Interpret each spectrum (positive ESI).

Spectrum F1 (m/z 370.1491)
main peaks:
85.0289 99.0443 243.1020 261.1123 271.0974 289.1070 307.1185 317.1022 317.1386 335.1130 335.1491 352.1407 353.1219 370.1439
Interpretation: Composition C17H24NO8+; not identified further. Retention 3.5 min.
Peak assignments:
- 352.1407 = C17H22NO7+ (loss of H2O)
- 335.1130 = C17H19O7+ (loss of H2O + NH3)
- 317.1022 = C17H17O6+ (loss of 2 H2O + NH3)
- 307.1185 = C16H19O6+ (loss of CH5NO2)
- 289.1070 = C16H17O5+ (loss of CH7NO3)
- 271.0974 = C16H15O4+ (loss of CH9NO4)
- 261.1123 = C15H17O4+
- 243.1020 = C15H15O3+
- 99.0443 = C5H7O2+
- 85.0289 = C4H5O2+

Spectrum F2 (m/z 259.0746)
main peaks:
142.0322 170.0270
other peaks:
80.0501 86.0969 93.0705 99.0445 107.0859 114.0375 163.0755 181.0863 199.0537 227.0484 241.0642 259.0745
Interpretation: Ion C10H15N2O4S+, likely [M+H]+ of C10H14N2O4S; structure open. Retention 3.5 min.
Peak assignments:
- 259.0745 = precursor
- 227.0484 = C9H11N2O3S+ (loss of CH4O)
- 199.0537 = C8H11N2O2S+ (loss of C2H4O2)
- 170.0270 = C7H8NO2S+ (loss of C3H7NO2)
- 142.0322 = C6H8NOS+
- 114.0375 = C5H8NS+
- 80.0501 = C5H6N+

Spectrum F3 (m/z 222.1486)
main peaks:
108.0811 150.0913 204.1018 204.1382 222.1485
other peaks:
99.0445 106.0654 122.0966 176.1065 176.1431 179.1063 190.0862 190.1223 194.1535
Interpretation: Composition C13H20NO2+; not identified further. Retention 3.4 min.
Peak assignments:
- 222.1485 = precursor
- 204.1382 = C13H18NO+ (loss of H2O)
- 194.1535 = C12H20NO+ (loss of CO)
- 190.1223 = C12H16NO+ (loss of CH4O)
- 179.1063 = C11H15O2+ (loss of C2H5N)
- 176.1431 = C12H18N+ (loss of CH2O2)
- 176.1065 = C11H14NO+ (loss of C2H6O)
- 150.0913 = C9H12NO+ (loss of C4H8O)
- 122.0966 = C8H12N+
- 108.0811 = C7H10N+
- 106.0654 = C7H8N+
- 99.0445 = C5H7O2+

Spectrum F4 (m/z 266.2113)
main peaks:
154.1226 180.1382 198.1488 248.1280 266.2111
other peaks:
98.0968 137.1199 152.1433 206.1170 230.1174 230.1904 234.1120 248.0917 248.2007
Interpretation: Composition C16H28NO2+; not identified further. Retention 3.6 min.
Peak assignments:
- 266.2111 = precursor
- 248.2007 = C16H26NO+ (loss of H2O)
- 230.1904 = C16H24N+ (loss of 2 H2O)
- 198.1488 = C11H20NO2+ (loss of C5H8)
- 180.1382 = C11H18NO+ (loss of C5H10O)
- 154.1226 = C9H16NO+
- 152.1433 = C10H18N+
- 98.0968 = C6H12N+

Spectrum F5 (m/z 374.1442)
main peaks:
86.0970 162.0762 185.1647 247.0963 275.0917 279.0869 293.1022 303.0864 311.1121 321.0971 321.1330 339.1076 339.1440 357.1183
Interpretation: Composition C16H24NO9+; not identified further. Retention 3.4 min.
Peak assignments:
- 357.1183 = C16H21O9+ (loss of NH3)
- 339.1076 = C16H19O8+ (loss of H2O + NH3)
- 321.0971 = C16H17O7+ (loss of 2 H2O + NH3)
- 303.0864 = C16H15O6+ (loss of H9NO3)
- 293.1022 = C15H17O6+ (loss of CH7NO3)
- 279.0869 = C14H15O6+ (loss of C2H9NO3)
- 275.0917 = C15H15O5+ (loss of CH9NO4)
- 247.0963 = C14H15O4+
- 162.0762 = C6H12NO4+

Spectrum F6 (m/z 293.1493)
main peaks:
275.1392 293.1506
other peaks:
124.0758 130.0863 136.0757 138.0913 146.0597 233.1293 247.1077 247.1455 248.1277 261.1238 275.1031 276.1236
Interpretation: Composition C15H21N2O4+; not identified further. Retention 3.2 min.
Peak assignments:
- 293.1506 = precursor
- 276.1236 = C15H18NO4+ (loss of NH3)
- 275.1392 = C15H19N2O3+ (loss of H2O)
- 261.1238 = C14H17N2O3+ (loss of CH4O)
- 247.1455 = C14H19N2O2+ (loss of CH2O2)
- 247.1077 = C13H15N2O3+ (loss of C2H6O)
- 233.1293 = C13H17N2O2+ (loss of C2H4O2)
- 146.0597 = C9H8NO+
- 138.0913 = C8H12NO+
- 136.0757 = C8H10NO+
- 130.0863 = C6H12NO2+
- 124.0758 = C7H10NO+

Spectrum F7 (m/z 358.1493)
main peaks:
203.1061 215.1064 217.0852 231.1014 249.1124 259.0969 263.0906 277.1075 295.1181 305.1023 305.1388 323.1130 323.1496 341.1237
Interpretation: Ion C16H24NO8+, likely [M+NH4]+ of C16H20O8; structure open. Retention 3.5 min.
Peak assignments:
- 341.1237 = C16H21O8+ (loss of NH3)
- 323.1130 = C16H19O7+ (loss of H2O + NH3)
- 305.1023 = C16H17O6+ (loss of 2 H2O + NH3)
- 295.1181 = C15H19O6+ (loss of CH5NO2)
- 277.1075 = C15H17O5+ (loss of CH7NO3)
- 259.0969 = C15H15O4+ (loss of CH9NO4)
- 249.1124 = C14H17O4+
- 231.1014 = C14H15O3+
- 215.1064 = C14H15O2+

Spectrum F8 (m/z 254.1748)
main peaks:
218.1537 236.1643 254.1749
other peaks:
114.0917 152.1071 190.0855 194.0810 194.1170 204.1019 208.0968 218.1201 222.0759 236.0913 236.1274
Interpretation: Composition C14H24NO3+; not identified further. This ion alone may not settle the call. Retention 3.4 min.
Peak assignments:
- 254.1749 = precursor
- 236.1643 = C14H22NO2+ (loss of H2O)
- 218.1537 = C14H20NO+ (loss of 2 H2O)
- 152.1071 = C9H14NO+
- 114.0917 = C6H12NO+

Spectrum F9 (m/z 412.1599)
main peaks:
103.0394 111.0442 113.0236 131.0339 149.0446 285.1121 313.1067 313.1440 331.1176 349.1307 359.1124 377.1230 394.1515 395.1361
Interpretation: Composition C19H26NO9+; not identified further. Retention 3.2 min.
Peak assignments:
- 394.1515 = C19H24NO8+ (loss of H2O)
- 377.1230 = C19H21O8+ (loss of H2O + NH3)
- 359.1124 = C19H19O7+ (loss of 2 H2O + NH3)
- 331.1176 = C18H19O6+ (loss of CH7NO3)
- 285.1121 = C17H17O4+
- 149.0446 = C5H9O5+
- 131.0339 = C5H7O4+
- 113.0236 = C5H5O3+
- 111.0442 = C6H7O2+
- 103.0394 = C4H7O3+

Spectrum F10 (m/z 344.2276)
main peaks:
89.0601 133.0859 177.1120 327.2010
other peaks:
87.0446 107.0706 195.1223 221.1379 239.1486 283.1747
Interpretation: [M+NH4]+ of C14H30O8: heptaethylene glycol, OCCOCCOCCOCCOCCOCCOCCO. Retention 3.3 min.
Peak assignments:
- 177.1120 = C8H17O4+
- 133.0859 = C6H13O3+
- 89.0601 = C4H9O2+
Chance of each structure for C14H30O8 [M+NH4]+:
- heptaethylene glycol, OCCOCCOCCOCCOCCOCCOCCO: 96%
- other: 4%

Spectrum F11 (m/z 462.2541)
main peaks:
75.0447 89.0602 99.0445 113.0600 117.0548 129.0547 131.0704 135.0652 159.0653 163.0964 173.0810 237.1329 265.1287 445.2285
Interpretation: Ion C18H40NO12+, likely [M+NH4]+ of C18H36O12; structure open. Retention 3.5 min.
Peak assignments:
- 445.2285 = C18H37O12+ (loss of NH3)
- 173.0810 = C8H13O4+
- 163.0964 = C7H15O4+
- 159.0653 = C7H11O4+
- 135.0652 = C5H11O4+
- 131.0704 = C6H11O3+
- 129.0547 = C6H9O3+
- 117.0548 = C5H9O3+
- 113.0600 = C6H9O2+
- 99.0445 = C5H7O2+
- 89.0602 = C4H9O2+
- 75.0447 = C3H7O2+

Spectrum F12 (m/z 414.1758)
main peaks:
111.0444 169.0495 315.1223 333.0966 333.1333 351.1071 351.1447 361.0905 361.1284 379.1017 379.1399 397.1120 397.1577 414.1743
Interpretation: Ion C19H28NO9+, likely [M+NH4]+ of C19H24O9; structure open. Retention 3.5 min.
Peak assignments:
- 414.1743 = precursor
- 379.1399 = C19H23O8+ (loss of H2O + NH3)
- 361.1284 = C19H21O7+ (loss of 2 H2O + NH3)
- 351.1447 = C18H23O7+ (loss of CH5NO2)
- 333.1333 = C18H21O6+ (loss of CH7NO3)
- 169.0495 = C8H9O4+
- 111.0444 = C6H7O2+

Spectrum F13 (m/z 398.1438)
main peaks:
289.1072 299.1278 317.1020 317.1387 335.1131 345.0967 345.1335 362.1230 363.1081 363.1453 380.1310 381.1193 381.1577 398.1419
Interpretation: Composition C18H24NO9+; not identified further. Retention 3.5 min.
Peak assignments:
- 398.1419 = precursor
- 381.1193 = C18H21O9+ (loss of NH3)
- 363.1081 = C18H19O8+ (loss of H2O + NH3)
- 335.1131 = C17H19O7+ (loss of CH5NO2)
- 317.1020 = C17H17O6+ (loss of CH7NO3)
- 289.1072 = C16H17O5+

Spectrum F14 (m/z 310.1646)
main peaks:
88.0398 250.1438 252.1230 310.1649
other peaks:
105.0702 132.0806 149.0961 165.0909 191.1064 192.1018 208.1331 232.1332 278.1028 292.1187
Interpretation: Composition C16H24NO5+; not identified further. Retention 3.4 min.
Peak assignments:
- 310.1649 = precursor
- 252.1230 = C13H18NO4+ (loss of C3H6O)
- 250.1438 = C14H20NO3+ (loss of C2H4O2)
- 232.1332 = C14H18NO2+ (loss of C2H6O3)
- 208.1331 = C12H18NO2+
- 192.1018 = C11H14NO2+
- 191.1064 = C12H15O2+
- 165.0909 = C10H13O2+
- 149.0961 = C10H13O+
- 132.0806 = C9H10N+
- 105.0702 = C8H9+
- 88.0398 = C3H6NO2+

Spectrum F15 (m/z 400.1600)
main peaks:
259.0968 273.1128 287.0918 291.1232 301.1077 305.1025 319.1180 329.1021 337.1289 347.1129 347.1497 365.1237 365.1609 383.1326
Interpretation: Ion C18H26NO9+, likely [M+NH4]+ of C18H22O9; structure open. Retention 3.7 min.
Peak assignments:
- 365.1237 = C18H21O8+ (loss of H2O + NH3)
- 347.1129 = C18H19O7+ (loss of 2 H2O + NH3)
- 337.1289 = C17H21O7+ (loss of CH5NO2)
- 329.1021 = C18H17O6+ (loss of H9NO3)
- 319.1180 = C17H19O6+ (loss of CH7NO3)
- 305.1025 = C16H17O6+ (loss of C2H9NO3)
- 301.1077 = C17H17O5+ (loss of CH9NO4)
- 291.1232 = C16H19O5+
- 287.0918 = C16H15O5+
- 273.1128 = C16H17O4+
- 259.0968 = C15H15O4+

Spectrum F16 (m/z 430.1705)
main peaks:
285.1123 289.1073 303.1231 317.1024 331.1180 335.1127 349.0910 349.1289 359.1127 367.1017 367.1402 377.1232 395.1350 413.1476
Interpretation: Composition C19H28NO10+; not identified further. Retention 3.6 min.
Peak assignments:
- 395.1350 = C19H23O9+ (loss of H2O + NH3)
- 377.1232 = C19H21O8+ (loss of 2 H2O + NH3)
- 367.1402 = C18H23O8+ (loss of CH5NO2)
- 359.1127 = C19H19O7+ (loss of H9NO3)
- 349.1289 = C18H21O7+ (loss of CH7NO3)
- 335.1127 = C17H19O7+ (loss of C2H9NO3)
- 331.1180 = C18H19O6+ (loss of CH9NO4)
- 317.1024 = C17H17O6+
- 303.1231 = C17H19O5+
- 289.1073 = C16H17O5+
- 285.1123 = C17H17O4+

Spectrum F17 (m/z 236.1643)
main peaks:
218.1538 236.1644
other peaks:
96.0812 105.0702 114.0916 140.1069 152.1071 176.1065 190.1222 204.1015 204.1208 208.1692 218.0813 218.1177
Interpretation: Composition C14H22NO2+; not identified further. Retention 3.3 min.
Peak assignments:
- 236.1644 = precursor
- 218.1538 = C14H20NO+ (loss of H2O)
- 190.1222 = C12H16NO+ (loss of C2H6O)
- 176.1065 = C11H14NO+ (loss of C3H8O)
- 152.1071 = C9H14NO+ (loss of C5H8O)
- 140.1069 = C8H14NO+ (loss of C6H8O)
- 114.0916 = C6H12NO+
- 105.0702 = C8H9+
- 96.0812 = C6H10N+

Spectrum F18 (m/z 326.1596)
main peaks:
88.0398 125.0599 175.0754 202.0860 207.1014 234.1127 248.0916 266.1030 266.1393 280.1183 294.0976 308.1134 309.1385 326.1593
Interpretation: Composition C16H24NO6+; not identified further. Retention 3.7 min.
Peak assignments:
- 326.1593 = precursor
- 280.1183 = C14H18NO5+ (loss of C2H6O)
- 266.1393 = C14H20NO4+ (loss of C2H4O2)
- 266.1030 = C13H16NO5+ (loss of C3H8O)
- 248.0916 = C13H14NO4+ (loss of C3H10O2)
- 234.1127 = C13H16NO3+ (loss of C3H8O3)
- 207.1014 = C12H15O3+
- 175.0754 = C11H11O2+
- 125.0599 = C7H9O2+
- 88.0398 = C3H6NO2+

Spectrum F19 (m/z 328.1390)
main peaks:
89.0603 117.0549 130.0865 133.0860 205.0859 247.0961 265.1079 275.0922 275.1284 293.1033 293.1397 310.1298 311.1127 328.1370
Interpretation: Composition C15H22NO7+; not identified further. Retention 3.7 min.
Peak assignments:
- 328.1370 = precursor
- 311.1127 = C15H19O7+ (loss of NH3)
- 310.1298 = C15H20NO6+ (loss of H2O)
- 293.1033 = C15H17O6+ (loss of H2O + NH3)
- 275.0922 = C15H15O5+ (loss of 2 H2O + NH3)
- 265.1079 = C14H17O5+ (loss of CH5NO2)
- 205.0859 = C12H13O3+
- 133.0860 = C6H13O3+
- 117.0549 = C5H9O3+
- 89.0603 = C4H9O2+

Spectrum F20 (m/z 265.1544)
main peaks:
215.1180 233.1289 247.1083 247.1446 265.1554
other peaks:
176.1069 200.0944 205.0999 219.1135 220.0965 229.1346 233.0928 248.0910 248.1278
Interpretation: Composition C14H21N2O3+; not identified further. Retention 3.6 min.
Peak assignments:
- 265.1554 = precursor
- 247.1446 = C14H19N2O2+ (loss of H2O)
- 233.1289 = C13H17N2O2+ (loss of CH4O)
- 229.1346 = C14H17N2O+ (loss of 2 H2O)
- 219.1135 = C12H15N2O2+ (loss of C2H6O)
- 215.1180 = C13H15N2O+ (loss of CH6O2)
- 176.1069 = C11H14NO+ (loss of C3H7NO2)

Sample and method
Source given for the study: environmental samples
MS platform: Q Exactive
Run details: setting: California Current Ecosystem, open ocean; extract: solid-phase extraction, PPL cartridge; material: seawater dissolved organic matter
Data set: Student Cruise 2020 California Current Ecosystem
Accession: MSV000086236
